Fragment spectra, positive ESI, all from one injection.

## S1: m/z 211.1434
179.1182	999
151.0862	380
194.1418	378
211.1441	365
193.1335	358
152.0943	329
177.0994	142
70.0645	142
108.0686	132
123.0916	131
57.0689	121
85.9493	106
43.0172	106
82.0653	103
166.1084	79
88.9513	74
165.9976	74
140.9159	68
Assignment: Likely formula C11H18N2O2 ([M+H]+, ion C11H19N2O2+). Likely class: Diazines. Eluted at 584 s.
Structure candidates for C11H18N2O2 [M+H]+, most likely first: 1-hydroxy-3-(2-methylpropyl)-6-propan-2-ylpyrazin-2-one, CC(C)Cc1ncc(C(C)C)n(O)c1=O, p=0.24 | 1-hydroxy-6-(2-methylpropyl)-3-propan-2-ylpyrazin-2-one, CC(C)Cc1cnc(C(C)C)c(=O)n1O, p=0.16 | not listed, p=0.60
Peak formulas, by exact mass: m/z 43.0172 C2H3O+ | m/z 57.0689 C4H9+ | m/z 70.0645 C4H8N+ | m/z 82.0653 C5H8N+ | m/z 108.0686 C6H8N2+• | m/z 123.0916 C7H11N2+ | m/z 151.0862 C8H11N2O+ | m/z 152.0943 C8H12N2O+• | m/z 179.1182 C10H15N2O+ | m/z 193.1335 C11H17N2O+ | m/z 194.1418 C11H18N2O+• | m/z 211.1441 C11H19N2O2+ (precursor)

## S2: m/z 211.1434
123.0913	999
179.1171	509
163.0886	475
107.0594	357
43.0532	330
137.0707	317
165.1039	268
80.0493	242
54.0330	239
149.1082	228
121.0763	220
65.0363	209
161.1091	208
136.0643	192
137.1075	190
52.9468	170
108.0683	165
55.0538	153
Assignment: Composition C11H19N2O2+; not identified further. Eluted at 584 s.
Structure candidates for C11H18N2O2 [M+H]+, most likely first: 3-butan-2-yl-1-hydroxy-6-propan-2-ylpyrazin-2-one, CCC(C)c1ncc(C(C)C)n(O)c1=O, p=0.07 | CCC(CO)c1cnc(C(C)C)c(=O)[nH]1 (in silico), p=0.03 | COc1nc(C(C)C)cnc1C(C)(C)O (in silico), p=0.03 | not listed, p=0.87
Peak formulas, by exact mass: m/z 43.0532 C3H7+ | m/z 54.0330 C3H4N+ | m/z 55.0538 C4H7+ | m/z 80.0493 C5H6N+ | m/z 107.0594 C6H7N2+ | m/z 108.0683 C6H8N2+• | m/z 121.0763 C7H9N2+ | m/z 123.0913 C7H11N2+ | m/z 137.0707 C7H9N2O+ | m/z 137.1075 C8H13N2+ | m/z 179.1171 C10H15N2O+

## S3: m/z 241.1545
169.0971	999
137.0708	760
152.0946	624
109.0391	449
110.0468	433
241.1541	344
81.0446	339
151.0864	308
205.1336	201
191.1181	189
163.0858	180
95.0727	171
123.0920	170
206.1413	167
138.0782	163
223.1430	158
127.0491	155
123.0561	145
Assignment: Likely formula C12H20N2O3 ([M+H]+, ion C12H21N2O3+). Eluted at 585 s.
Structure candidates for C12H20N2O3 [M+H]+, most likely first: Neohydroxyaspergillic Acid, CC(C)Cc1ncc(C(O)C(C)C)n(O)c1=O, p=0.19 | CCC(C)(O)c1cnc(CC(C)C)c(=O)n1O, p=0.16 | not listed, p=0.65
Peak formulas, by exact mass: m/z 81.0446 C4H5N2+ | m/z 109.0391 C5H5N2O+ | m/z 110.0468 C5H6N2O+• | m/z 123.0920 C7H11N2+ | m/z 127.0491 C5H7N2O2+ | m/z 137.0708 C7H9N2O+ | m/z 138.0782 C7H10N2O+• | m/z 151.0864 C8H11N2O+ | m/z 152.0946 C8H12N2O+• | m/z 163.0858 C9H11N2O+ | m/z 169.0971 C8H13N2O2+ | m/z 191.1181 C11H15N2O+ | m/z 205.1336 C12H17N2O+ | m/z 206.1413 C12H18N2O+• | m/z 223.1430 C12H19N2O2+ | m/z 241.1541 C12H21N2O3+ (precursor)

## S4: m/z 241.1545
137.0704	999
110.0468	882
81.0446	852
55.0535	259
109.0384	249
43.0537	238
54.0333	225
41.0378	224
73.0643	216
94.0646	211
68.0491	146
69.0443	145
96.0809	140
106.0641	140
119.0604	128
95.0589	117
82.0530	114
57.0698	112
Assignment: Likely formula C12H20N2O3 ([M+H]+, ion C12H21N2O3+). Eluted at 585 s.
Structure candidates for C12H20N2O3 [M+H]+, most likely first: CCC(C)(O)c1cnc(CC(C)C)c(=O)n1O, p=0.23 | Neohydroxyaspergillic Acid, CC(C)Cc1ncc(C(O)C(C)C)n(O)c1=O, p=0.19 | not listed, p=0.58
Peak formulas, by exact mass: m/z 41.0378 C3H5+ | m/z 43.0537 C3H7+ | m/z 54.0333 C3H4N+ | m/z 55.0535 C4H7+ | m/z 57.0698 C4H9+ | m/z 68.0491 C4H6N+ | m/z 69.0443 C3H5N2+ | m/z 73.0643 C4H9O+ | m/z 81.0446 C4H5N2+ | m/z 94.0646 C6H8N+ | m/z 96.0809 C6H10N+ | m/z 106.0641 C7H8N+ | m/z 109.0384 C5H5N2O+ | m/z 110.0468 C5H6N2O+• | m/z 119.0604 C7H7N2+ | m/z 137.0704 C7H9N2O+

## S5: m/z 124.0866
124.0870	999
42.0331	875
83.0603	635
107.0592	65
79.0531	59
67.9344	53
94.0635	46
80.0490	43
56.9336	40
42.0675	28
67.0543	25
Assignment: Composition C6H10N3+; not identified further. Eluted at 585 s.
Peak formulas, by exact mass: m/z 42.0331 C2H4N+ | m/z 80.0490 C5H6N+ | m/z 83.0603 C4H7N2+ | m/z 107.0592 C6H7N2+ | m/z 124.0870 C6H10N3+ (precursor)

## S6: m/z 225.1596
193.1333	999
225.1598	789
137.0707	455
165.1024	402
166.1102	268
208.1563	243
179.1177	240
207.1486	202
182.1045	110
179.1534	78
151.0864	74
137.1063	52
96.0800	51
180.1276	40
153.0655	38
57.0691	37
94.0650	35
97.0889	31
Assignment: Composition C12H21N2O2+; not identified further. Eluted at 586 s.
Peak formulas, by exact mass: m/z 96.0800 C6H10N+ | m/z 137.0707 C7H9N2O+ | m/z 137.1063 C8H13N2+ | m/z 151.0864 C8H11N2O+ | m/z 165.1024 C9H13N2O+ | m/z 166.1102 C9H14N2O+• | m/z 179.1177 C10H15N2O+ | m/z 179.1534 C11H19N2+ | m/z 182.1045 C9H14N2O2+• | m/z 193.1333 C11H17N2O+ | m/z 207.1486 C12H19N2O+ | m/z 208.1563 C12H20N2O+• | m/z 225.1598 C12H21N2O2+ (precursor)

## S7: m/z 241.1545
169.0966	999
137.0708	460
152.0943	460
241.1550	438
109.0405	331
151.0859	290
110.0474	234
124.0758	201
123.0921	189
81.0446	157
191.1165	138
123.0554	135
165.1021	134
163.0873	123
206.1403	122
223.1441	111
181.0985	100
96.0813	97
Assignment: Likely formula C12H20N2O3 ([M+H]+, ion C12H21N2O3+). Eluted at 586 s.
Structure candidates for C12H20N2O3 [M+H]+, most likely first: Neohydroxyaspergillic Acid, CC(C)Cc1ncc(C(O)C(C)C)n(O)c1=O, p=0.19 | CCC(C)(O)c1cnc(CC(C)C)c(=O)n1O, p=0.16 | not listed, p=0.65
Peak formulas, by exact mass: m/z 81.0446 C4H5N2+ | m/z 96.0813 C6H10N+ | m/z 110.0474 C5H6N2O+• | m/z 123.0554 C6H7N2O+ | m/z 123.0921 C7H11N2+ | m/z 124.0758 C7H10NO+ | m/z 137.0708 C7H9N2O+ | m/z 151.0859 C8H11N2O+ | m/z 152.0943 C8H12N2O+• | m/z 165.1021 C9H13N2O+ | m/z 169.0966 C8H13N2O2+ | m/z 191.1165 C11H15N2O+ | m/z 206.1403 C12H18N2O+• | m/z 223.1441 C12H19N2O2+ | m/z 241.1550 C12H21N2O3+ (precursor)

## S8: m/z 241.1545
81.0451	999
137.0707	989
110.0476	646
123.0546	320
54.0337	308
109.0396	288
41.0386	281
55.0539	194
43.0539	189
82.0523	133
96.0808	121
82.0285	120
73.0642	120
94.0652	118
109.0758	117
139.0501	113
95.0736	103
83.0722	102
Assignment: Likely formula C12H20N2O3 ([M+H]+, ion C12H21N2O3+). Likely class: Diazines. Eluted at 586 s.
Structure candidates for C12H20N2O3 [M+H]+, most likely first: CCC(C)(O)c1cnc(CC(C)C)c(=O)n1O, p=0.23 | Neohydroxyaspergillic Acid, CC(C)Cc1ncc(C(O)C(C)C)n(O)c1=O, p=0.19 | not listed, p=0.58
Peak formulas, by exact mass: m/z 41.0386 C3H5+ | m/z 43.0539 C3H7+ | m/z 54.0337 C3H4N+ | m/z 55.0539 C4H7+ | m/z 73.0642 C4H9O+ | m/z 81.0451 C4H5N2+ | m/z 82.0285 C4H4NO+ | m/z 94.0652 C6H8N+ | m/z 96.0808 C6H10N+ | m/z 109.0396 C5H5N2O+ | m/z 109.0758 C6H9N2+ | m/z 110.0476 C5H6N2O+• | m/z 123.0546 C6H7N2O+ | m/z 137.0707 C7H9N2O+ | m/z 139.0501 C6H7N2O2+

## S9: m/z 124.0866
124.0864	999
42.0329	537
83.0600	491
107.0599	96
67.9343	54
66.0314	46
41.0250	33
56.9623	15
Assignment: Composition C6H10N3+; not identified further. Eluted at 587 s.
Peak formulas, by exact mass: m/z 42.0329 C2H4N+ | m/z 83.0600 C4H7N2+ | m/z 107.0599 C6H7N2+ | m/z 124.0864 C6H10N3+ (precursor)

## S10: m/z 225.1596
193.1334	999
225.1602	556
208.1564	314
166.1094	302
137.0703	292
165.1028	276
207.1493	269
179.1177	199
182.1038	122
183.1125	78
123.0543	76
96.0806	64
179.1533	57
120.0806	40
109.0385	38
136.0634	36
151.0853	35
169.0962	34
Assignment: Composition C12H21N2O2+; not identified further. Eluted at 588 s.
Peak formulas, by exact mass: m/z 96.0806 C6H10N+ | m/z 123.0543 C6H7N2O+ | m/z 137.0703 C7H9N2O+ | m/z 165.1028 C9H13N2O+ | m/z 166.1094 C9H14N2O+• | m/z 179.1177 C10H15N2O+ | m/z 179.1533 C11H19N2+ | m/z 182.1038 C9H14N2O2+• | m/z 183.1125 C9H15N2O2+ | m/z 193.1334 C11H17N2O+ | m/z 207.1493 C12H19N2O+ | m/z 208.1564 C12H20N2O+• | m/z 225.1602 C12H21N2O2+ (precursor)

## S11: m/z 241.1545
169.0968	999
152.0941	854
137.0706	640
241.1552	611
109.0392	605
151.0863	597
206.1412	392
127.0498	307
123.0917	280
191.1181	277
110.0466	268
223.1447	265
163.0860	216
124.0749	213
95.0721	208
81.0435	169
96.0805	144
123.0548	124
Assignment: Likely formula C12H20N2O3 ([M+H]+, ion C12H21N2O3+). Likely class: Diazines. Eluted at 588 s.
Structure candidates for C12H20N2O3 [M+H]+, most likely first: Neohydroxyaspergillic Acid, CC(C)Cc1ncc(C(O)C(C)C)n(O)c1=O, p=0.19 | CCC(C)(O)c1cnc(CC(C)C)c(=O)n1O, p=0.16 | not listed, p=0.65
Peak formulas, by exact mass: m/z 96.0805 C6H10N+ | m/z 109.0392 C5H5N2O+ | m/z 110.0466 C5H6N2O+• | m/z 123.0548 C6H7N2O+ | m/z 123.0917 C7H11N2+ | m/z 124.0749 C7H10NO+ | m/z 127.0498 C5H7N2O2+ | m/z 137.0706 C7H9N2O+ | m/z 151.0863 C8H11N2O+ | m/z 152.0941 C8H12N2O+• | m/z 163.0860 C9H11N2O+ | m/z 169.0968 C8H13N2O2+ | m/z 191.1181 C11H15N2O+ | m/z 206.1412 C12H18N2O+• | m/z 241.1552 C12H21N2O3+ (precursor)

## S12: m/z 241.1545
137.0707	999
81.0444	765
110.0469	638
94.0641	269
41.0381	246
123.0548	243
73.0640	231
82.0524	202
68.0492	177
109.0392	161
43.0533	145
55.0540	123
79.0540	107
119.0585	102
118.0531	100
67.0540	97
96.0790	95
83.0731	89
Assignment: Likely formula C12H20N2O3 ([M+H]+, ion C12H21N2O3+). Eluted at 588 s.
Structure candidates for C12H20N2O3 [M+H]+, most likely first: CCC(C)(O)c1cnc(CC(C)C)c(=O)n1O, p=0.23 | Neohydroxyaspergillic Acid, CC(C)Cc1ncc(C(O)C(C)C)n(O)c1=O, p=0.19 | not listed, p=0.58
Peak formulas, by exact mass: m/z 41.0381 C3H5+ | m/z 43.0533 C3H7+ | m/z 55.0540 C4H7+ | m/z 67.0540 C5H7+ | m/z 68.0492 C4H6N+ | m/z 73.0640 C4H9O+ | m/z 79.0540 C6H7+ | m/z 81.0444 C4H5N2+ | m/z 94.0641 C6H8N+ | m/z 109.0392 C5H5N2O+ | m/z 110.0469 C5H6N2O+• | m/z 118.0531 C7H6N2+• | m/z 123.0548 C6H7N2O+ | m/z 137.0707 C7H9N2O+

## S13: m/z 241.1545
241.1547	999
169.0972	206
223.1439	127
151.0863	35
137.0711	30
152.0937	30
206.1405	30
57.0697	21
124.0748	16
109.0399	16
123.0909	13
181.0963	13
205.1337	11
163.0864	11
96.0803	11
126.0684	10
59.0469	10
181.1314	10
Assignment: Likely formula C12H20N2O3 ([M+H]+, ion C12H21N2O3+). Likely class: Diazines. Eluted at 589 s.
Structure candidates for C12H20N2O3 [M+H]+, most likely first: CC(C)Cc1ncc(C(O)C(C)C)[n+]([O-])c1O, p=0.29 | CCC(C)(O)c1cnc(CC(C)C)c(=O)n1O, p=0.14 | not listed, p=0.57
Peak formulas, by exact mass: m/z 57.0697 C4H9+ | m/z 96.0803 C6H10N+ | m/z 109.0399 C5H5N2O+ | m/z 123.0909 C7H11N2+ | m/z 124.0748 C7H10NO+ | m/z 137.0711 C7H9N2O+ | m/z 151.0863 C8H11N2O+ | m/z 152.0937 C8H12N2O+• | m/z 163.0864 C9H11N2O+ | m/z 169.0972 C8H13N2O2+ | m/z 181.0963 C9H13N2O2+ | m/z 205.1337 C12H17N2O+ | m/z 206.1405 C12H18N2O+• | m/z 223.1439 C12H19N2O2+ | m/z 241.1547 C12H21N2O3+ (precursor)

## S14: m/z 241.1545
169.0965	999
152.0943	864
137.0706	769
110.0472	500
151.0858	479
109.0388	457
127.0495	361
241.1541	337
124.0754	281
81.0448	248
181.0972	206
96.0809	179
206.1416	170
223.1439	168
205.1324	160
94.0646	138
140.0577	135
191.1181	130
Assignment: Likely formula C12H20N2O3 ([M+H]+, ion C12H21N2O3+). Eluted at 589 s.
Structure candidates for C12H20N2O3 [M+H]+, most likely first: Neohydroxyaspergillic Acid, CC(C)Cc1ncc(C(O)C(C)C)n(O)c1=O, p=0.19 | CCC(C)(O)c1cnc(CC(C)C)c(=O)n1O, p=0.16 | not listed, p=0.65
Peak formulas, by exact mass: m/z 81.0448 C4H5N2+ | m/z 94.0646 C6H8N+ | m/z 96.0809 C6H10N+ | m/z 109.0388 C5H5N2O+ | m/z 110.0472 C5H6N2O+• | m/z 124.0754 C7H10NO+ | m/z 127.0495 C5H7N2O2+ | m/z 137.0706 C7H9N2O+ | m/z 140.0577 C6H8N2O2+• | m/z 151.0858 C8H11N2O+ | m/z 152.0943 C8H12N2O+• | m/z 169.0965 C8H13N2O2+ | m/z 181.0972 C9H13N2O2+ | m/z 191.1181 C11H15N2O+ | m/z 205.1324 C12H17N2O+ | m/z 206.1416 C12H18N2O+• | m/z 223.1439 C12H19N2O2+ | m/z 241.1541 C12H21N2O3+ (precursor)

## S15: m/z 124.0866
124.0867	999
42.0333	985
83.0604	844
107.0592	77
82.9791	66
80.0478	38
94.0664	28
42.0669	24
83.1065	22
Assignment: Composition C6H10N3+; not identified further. Eluted at 590 s.
Peak formulas, by exact mass: m/z 42.0333 C2H4N+ | m/z 83.0604 C4H7N2+ | m/z 107.0592 C6H7N2+ | m/z 124.0867 C6H10N3+ (precursor)

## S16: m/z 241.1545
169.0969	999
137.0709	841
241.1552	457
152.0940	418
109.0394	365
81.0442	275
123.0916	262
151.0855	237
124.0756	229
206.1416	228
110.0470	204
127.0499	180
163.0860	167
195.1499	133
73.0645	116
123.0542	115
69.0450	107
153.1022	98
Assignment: Likely formula C12H20N2O3 ([M+H]+, ion C12H21N2O3+). Likely class: Diazines. Eluted at 592 s.
Structure candidates for C12H20N2O3 [M+H]+, most likely first: Neohydroxyaspergillic Acid, CC(C)Cc1ncc(C(O)C(C)C)n(O)c1=O, p=0.19 | CCC(C)(O)c1cnc(CC(C)C)c(=O)n1O, p=0.16 | not listed, p=0.65
Peak formulas, by exact mass: m/z 69.0450 C3H5N2+ | m/z 73.0645 C4H9O+ | m/z 81.0442 C4H5N2+ | m/z 109.0394 C5H5N2O+ | m/z 110.0470 C5H6N2O+• | m/z 123.0542 C6H7N2O+ | m/z 123.0916 C7H11N2+ | m/z 124.0756 C7H10NO+ | m/z 127.0499 C5H7N2O2+ | m/z 137.0709 C7H9N2O+ | m/z 151.0855 C8H11N2O+ | m/z 152.0940 C8H12N2O+• | m/z 153.1022 C8H13N2O+ | m/z 163.0860 C9H11N2O+ | m/z 169.0969 C8H13N2O2+ | m/z 206.1416 C12H18N2O+• | m/z 241.1552 C12H21N2O3+ (precursor)

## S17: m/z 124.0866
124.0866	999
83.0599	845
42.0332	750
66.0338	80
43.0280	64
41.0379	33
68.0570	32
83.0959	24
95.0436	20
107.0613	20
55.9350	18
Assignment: Composition C6H10N3+; not identified further. Eluted at 592 s.
Peak formulas, by exact mass: m/z 42.0332 C2H4N+ | m/z 66.0338 C4H4N+ | m/z 83.0599 C4H7N2+ | m/z 124.0866 C6H10N3+ (precursor)

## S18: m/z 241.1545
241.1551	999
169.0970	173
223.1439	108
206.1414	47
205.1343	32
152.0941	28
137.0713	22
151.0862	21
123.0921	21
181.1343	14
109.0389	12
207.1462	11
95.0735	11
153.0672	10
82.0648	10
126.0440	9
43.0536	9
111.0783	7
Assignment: Likely formula C12H20N2O3 ([M+H]+, ion C12H21N2O3+). Likely class: Diazines. Eluted at 593 s.
Structure candidates for C12H20N2O3 [M+H]+, most likely first: CC(C)Cc1ncc(C(O)C(C)C)[n+]([O-])c1O, p=0.29 | CCC(C)(O)c1cnc(CC(C)C)c(=O)n1O, p=0.14 | not listed, p=0.57
Peak formulas, by exact mass: m/z 43.0536 C3H7+ | m/z 82.0648 C5H8N+ | m/z 109.0389 C5H5N2O+ | m/z 123.0921 C7H11N2+ | m/z 137.0713 C7H9N2O+ | m/z 151.0862 C8H11N2O+ | m/z 152.0941 C8H12N2O+• | m/z 169.0970 C8H13N2O2+ | m/z 206.1414 C12H18N2O+• | m/z 223.1439 C12H19N2O2+ | m/z 241.1551 C12H21N2O3+ (precursor)

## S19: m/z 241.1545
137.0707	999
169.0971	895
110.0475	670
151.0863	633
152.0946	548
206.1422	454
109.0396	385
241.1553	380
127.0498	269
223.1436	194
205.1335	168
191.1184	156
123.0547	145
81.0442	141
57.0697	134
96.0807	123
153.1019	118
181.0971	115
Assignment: Likely formula C12H20N2O3 ([M+H]+, ion C12H21N2O3+). Likely class: Diazines. Eluted at 593 s.
Structure candidates for C12H20N2O3 [M+H]+, most likely first: Neohydroxyaspergillic Acid, CC(C)Cc1ncc(C(O)C(C)C)n(O)c1=O, p=0.19 | CCC(C)(O)c1cnc(CC(C)C)c(=O)n1O, p=0.16 | not listed, p=0.65
Peak formulas, by exact mass: m/z 57.0697 C4H9+ | m/z 81.0442 C4H5N2+ | m/z 96.0807 C6H10N+ | m/z 109.0396 C5H5N2O+ | m/z 110.0475 C5H6N2O+• | m/z 123.0547 C6H7N2O+ | m/z 127.0498 C5H7N2O2+ | m/z 137.0707 C7H9N2O+ | m/z 151.0863 C8H11N2O+ | m/z 152.0946 C8H12N2O+• | m/z 153.1019 C8H13N2O+ | m/z 169.0971 C8H13N2O2+ | m/z 181.0971 C9H13N2O2+ | m/z 191.1184 C11H15N2O+ | m/z 205.1335 C12H17N2O+ | m/z 223.1436 C12H19N2O2+ | m/z 241.1553 C12H21N2O3+ (precursor)

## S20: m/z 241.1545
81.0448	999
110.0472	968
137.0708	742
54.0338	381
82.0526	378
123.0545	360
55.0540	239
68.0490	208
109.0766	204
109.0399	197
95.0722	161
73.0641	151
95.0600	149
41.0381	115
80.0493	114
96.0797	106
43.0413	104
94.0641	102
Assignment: Likely formula C12H20N2O3 ([M+H]+, ion C12H21N2O3+). Eluted at 593 s.
Structure candidates for C12H20N2O3 [M+H]+, most likely first: CCC(C)(O)c1cnc(CC(C)C)c(=O)n1O, p=0.23 | Neohydroxyaspergillic Acid, CC(C)Cc1ncc(C(O)C(C)C)n(O)c1=O, p=0.19 | not listed, p=0.58
Peak formulas, by exact mass: m/z 41.0381 C3H5+ | m/z 54.0338 C3H4N+ | m/z 55.0540 C4H7+ | m/z 68.0490 C4H6N+ | m/z 73.0641 C4H9O+ | m/z 80.0493 C5H6N+ | m/z 81.0448 C4H5N2+ | m/z 94.0641 C6H8N+ | m/z 95.0600 C5H7N2+ | m/z 96.0797 C6H10N+ | m/z 109.0399 C5H5N2O+ | m/z 109.0766 C6H9N2+ | m/z 110.0472 C5H6N2O+• | m/z 123.0545 C6H7N2O+ | m/z 137.0708 C7H9N2O+

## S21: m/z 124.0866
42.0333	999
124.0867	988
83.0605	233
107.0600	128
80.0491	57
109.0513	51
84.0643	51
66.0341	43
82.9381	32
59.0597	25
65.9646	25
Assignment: Composition C6H10N3+; not identified further. Eluted at 593 s.
Peak formulas, by exact mass: m/z 42.0333 C2H4N+ | m/z 66.0341 C4H4N+ | m/z 80.0491 C5H6N+ | m/z 83.0605 C4H7N2+ | m/z 107.0600 C6H7N2+ | m/z 124.0867 C6H10N3+ (precursor)

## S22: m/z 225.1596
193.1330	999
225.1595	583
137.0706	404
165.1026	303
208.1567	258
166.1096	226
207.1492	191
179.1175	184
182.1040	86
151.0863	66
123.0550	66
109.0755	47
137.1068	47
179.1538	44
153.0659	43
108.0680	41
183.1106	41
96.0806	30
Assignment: Composition C12H21N2O2+; not identified further. Eluted at 594 s.
Peak formulas, by exact mass: m/z 109.0755 C6H9N2+ | m/z 123.0550 C6H7N2O+ | m/z 137.0706 C7H9N2O+ | m/z 137.1068 C8H13N2+ | m/z 151.0863 C8H11N2O+ | m/z 153.0659 C7H9N2O2+ | m/z 165.1026 C9H13N2O+ | m/z 166.1096 C9H14N2O+• | m/z 179.1175 C10H15N2O+ | m/z 179.1538 C11H19N2+ | m/z 193.1330 C11H17N2O+ | m/z 207.1492 C12H19N2O+ | m/z 208.1567 C12H20N2O+• | m/z 225.1595 C12H21N2O2+ (precursor)

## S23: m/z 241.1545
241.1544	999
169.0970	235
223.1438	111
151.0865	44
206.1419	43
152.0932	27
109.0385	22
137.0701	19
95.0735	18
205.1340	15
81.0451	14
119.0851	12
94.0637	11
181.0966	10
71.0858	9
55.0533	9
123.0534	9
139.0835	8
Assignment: Likely formula C12H20N2O3 ([M+H]+, ion C12H21N2O3+). Eluted at 594 s.
Structure candidates for C12H20N2O3 [M+H]+, most likely first: CC(C)Cc1ncc(C(O)C(C)C)[n+]([O-])c1O, p=0.29 | CCC(C)(O)c1cnc(CC(C)C)c(=O)n1O, p=0.14 | not listed, p=0.57
Peak formulas, by exact mass: m/z 71.0858 C5H11+ | m/z 81.0451 C4H5N2+ | m/z 109.0385 C5H5N2O+ | m/z 119.0851 C9H11+ | m/z 137.0701 C7H9N2O+ | m/z 151.0865 C8H11N2O+ | m/z 152.0932 C8H12N2O+• | m/z 169.0970 C8H13N2O2+ | m/z 181.0966 C9H13N2O2+ | m/z 205.1340 C12H17N2O+ | m/z 223.1438 C12H19N2O2+ | m/z 241.1544 C12H21N2O3+ (precursor)

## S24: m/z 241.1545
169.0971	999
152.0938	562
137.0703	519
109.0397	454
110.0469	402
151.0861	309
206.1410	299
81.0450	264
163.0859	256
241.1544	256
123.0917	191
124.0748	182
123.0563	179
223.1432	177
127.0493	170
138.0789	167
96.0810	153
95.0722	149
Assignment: Likely formula C12H20N2O3 ([M+H]+, ion C12H21N2O3+). Likely class: Diazines. Eluted at 594 s.
Structure candidates for C12H20N2O3 [M+H]+, most likely first: Neohydroxyaspergillic Acid, CC(C)Cc1ncc(C(O)C(C)C)n(O)c1=O, p=0.19 | CCC(C)(O)c1cnc(CC(C)C)c(=O)n1O, p=0.16 | not listed, p=0.65
Peak formulas, by exact mass: m/z 81.0450 C4H5N2+ | m/z 96.0810 C6H10N+ | m/z 109.0397 C5H5N2O+ | m/z 110.0469 C5H6N2O+• | m/z 123.0917 C7H11N2+ | m/z 124.0748 C7H10NO+ | m/z 127.0493 C5H7N2O2+ | m/z 137.0703 C7H9N2O+ | m/z 138.0789 C7H10N2O+• | m/z 151.0861 C8H11N2O+ | m/z 152.0938 C8H12N2O+• | m/z 163.0859 C9H11N2O+ | m/z 169.0971 C8H13N2O2+ | m/z 206.1410 C12H18N2O+• | m/z 223.1432 C12H19N2O2+ | m/z 241.1544 C12H21N2O3+ (precursor)

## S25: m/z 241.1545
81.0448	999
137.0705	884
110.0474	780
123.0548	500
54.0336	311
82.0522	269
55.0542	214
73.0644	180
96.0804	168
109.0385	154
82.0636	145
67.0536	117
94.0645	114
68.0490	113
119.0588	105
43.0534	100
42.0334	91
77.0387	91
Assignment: Likely formula C12H20N2O3 ([M+H]+, ion C12H21N2O3+). Likely class: Diazines. Eluted at 594 s.
Structure candidates for C12H20N2O3 [M+H]+, most likely first: CCC(C)(O)c1cnc(CC(C)C)c(=O)n1O, p=0.23 | Neohydroxyaspergillic Acid, CC(C)Cc1ncc(C(O)C(C)C)n(O)c1=O, p=0.19 | not listed, p=0.58
Peak formulas, by exact mass: m/z 42.0334 C2H4N+ | m/z 43.0534 C3H7+ | m/z 54.0336 C3H4N+ | m/z 55.0542 C4H7+ | m/z 67.0536 C5H7+ | m/z 68.0490 C4H6N+ | m/z 73.0644 C4H9O+ | m/z 77.0387 C6H5+ | m/z 81.0448 C4H5N2+ | m/z 94.0645 C6H8N+ | m/z 96.0804 C6H10N+ | m/z 109.0385 C5H5N2O+ | m/z 110.0474 C5H6N2O+• | m/z 123.0548 C6H7N2O+ | m/z 137.0705 C7H9N2O+

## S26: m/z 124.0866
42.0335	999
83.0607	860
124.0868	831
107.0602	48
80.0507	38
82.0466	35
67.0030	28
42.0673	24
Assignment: Composition C6H10N3+; not identified further. Eluted at 594 s.
Peak formulas, by exact mass: m/z 42.0335 C2H4N+ | m/z 83.0607 C4H7N2+ | m/z 107.0602 C6H7N2+ | m/z 124.0868 C6H10N3+ (precursor)

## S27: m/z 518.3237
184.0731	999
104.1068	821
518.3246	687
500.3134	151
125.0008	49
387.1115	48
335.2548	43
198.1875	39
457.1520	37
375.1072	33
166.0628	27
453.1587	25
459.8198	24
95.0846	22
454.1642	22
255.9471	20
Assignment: Lipid: LPC 18:3 (C26H48NO7P, [M+H]+). Double-bond position and branching are not determined. Eluted at 595 s.
Peak formulas, by exact mass: m/z 104.1068 C5H14NO+ | m/z 184.0731 C5H15NO4P+ | m/z 500.3134 C26H47NO6P+ | m/z 518.3246 C26H49NO7P+ (precursor)

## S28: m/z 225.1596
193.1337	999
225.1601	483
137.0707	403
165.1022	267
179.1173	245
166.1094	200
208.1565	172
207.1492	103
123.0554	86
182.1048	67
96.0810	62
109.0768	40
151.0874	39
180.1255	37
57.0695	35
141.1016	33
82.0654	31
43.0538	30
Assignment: Composition C12H21N2O2+; not identified further. Likely class: Diazines. Eluted at 596 s.
Peak formulas, by exact mass: m/z 96.0810 C6H10N+ | m/z 123.0554 C6H7N2O+ | m/z 137.0707 C7H9N2O+ | m/z 165.1022 C9H13N2O+ | m/z 166.1094 C9H14N2O+• | m/z 179.1173 C10H15N2O+ | m/z 193.1337 C11H17N2O+ | m/z 207.1492 C12H19N2O+ | m/z 208.1565 C12H20N2O+• | m/z 225.1601 C12H21N2O2+ (precursor)

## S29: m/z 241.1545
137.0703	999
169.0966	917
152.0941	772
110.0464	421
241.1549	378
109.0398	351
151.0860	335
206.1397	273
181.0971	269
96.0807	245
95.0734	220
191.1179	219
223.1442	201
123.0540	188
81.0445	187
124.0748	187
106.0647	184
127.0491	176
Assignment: Likely formula C12H20N2O3 ([M+H]+, ion C12H21N2O3+). Eluted at 596 s.
Structure candidates for C12H20N2O3 [M+H]+, most likely first: Neohydroxyaspergillic Acid, CC(C)Cc1ncc(C(O)C(C)C)n(O)c1=O, p=0.19 | CCC(C)(O)c1cnc(CC(C)C)c(=O)n1O, p=0.16 | not listed, p=0.65
Peak formulas, by exact mass: m/z 81.0445 C4H5N2+ | m/z 96.0807 C6H10N+ | m/z 106.0647 C7H8N+ | m/z 109.0398 C5H5N2O+ | m/z 110.0464 C5H6N2O+• | m/z 123.0540 C6H7N2O+ | m/z 124.0748 C7H10NO+ | m/z 127.0491 C5H7N2O2+ | m/z 137.0703 C7H9N2O+ | m/z 151.0860 C8H11N2O+ | m/z 152.0941 C8H12N2O+• | m/z 169.0966 C8H13N2O2+ | m/z 181.0971 C9H13N2O2+ | m/z 191.1179 C11H15N2O+ | m/z 223.1442 C12H19N2O2+ | m/z 241.1549 C12H21N2O3+ (precursor)

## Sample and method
Source: Aspergillus section Flavi
Mass spectrometer: Agilent Quadrupole Time-of-Flight LC/MS
Sample: material: agar culture plugs; medium: Czapek yeast agar (CYA); extract: isopropanol:ethyl acetate (1:3) with 1% formic acid; time: 7 days
Data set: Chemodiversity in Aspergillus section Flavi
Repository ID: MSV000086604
